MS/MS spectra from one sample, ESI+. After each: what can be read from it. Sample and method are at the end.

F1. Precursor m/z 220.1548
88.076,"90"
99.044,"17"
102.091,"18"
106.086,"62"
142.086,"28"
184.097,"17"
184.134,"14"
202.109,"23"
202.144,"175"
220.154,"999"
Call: Likely formula C10H21NO4 ([M+H]+, ion C10H22NO4+). Elutes at 42 s.
Ranked candidates for C10H21NO4 [M+H]+: 6-[bis(2-hydroxyethyl)amino]hexanoic acid, O=C(O)CCCCCN(CCO)CCO: 0.22; something else: 0.78
Fragment ions: 88.076 C4H10NO+; 99.044 C5H7O2+; 102.091 C5H12NO+; 106.086 C4H12NO2+; 142.086 C7H12NO2+ (C3H10O2 lost); 184.134 C10H18NO2+ (2 H2O lost); 202.144 C10H20NO3+ (H2O lost); 220.154 C10H22NO4+ (precursor)

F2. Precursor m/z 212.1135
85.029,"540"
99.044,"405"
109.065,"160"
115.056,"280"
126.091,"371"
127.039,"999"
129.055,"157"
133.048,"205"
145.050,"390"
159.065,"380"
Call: Likely formula C7H14O6 ([M+NH4]+, ion C7H18NO6+). Elutes at 41 s.
Fragment ions: 85.029 C4H5O2+; 99.044 C5H7O2+; 127.039 C6H7O3+ (CH11NO3 lost); 129.055 C6H9O3+ (CH9NO3 lost); 145.050 C6H9O4+ (CH9NO2 lost); 159.065 C7H11O4+ (2 H2O + NH3 lost)

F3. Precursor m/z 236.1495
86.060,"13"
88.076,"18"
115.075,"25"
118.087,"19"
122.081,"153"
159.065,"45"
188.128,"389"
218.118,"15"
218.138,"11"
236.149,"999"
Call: Likely formula C10H21NO5 ([M+H]+, ion C10H22NO5+). Elutes at 61 s.
Fragment ions: 88.076 C4H10NO+; 115.075 C6H11O2+; 118.087 C5H12NO2+; 122.081 C4H12NO3+; 159.065 C7H11O4+ (C3H11NO lost); 188.128 C9H18NO3+ (CH4O2 lost); 236.149 C10H22NO5+ (precursor)

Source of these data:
Source given for the study: environmental samples
MS platform: Q Exactive
Study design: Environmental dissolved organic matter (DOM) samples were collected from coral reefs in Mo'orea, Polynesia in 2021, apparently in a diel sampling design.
Material: reef water dissolved organic matter
Setting: coral reef
Title: Moorea2021 Diel PearlJam Recharge
Tags: Coral reefs, DOM
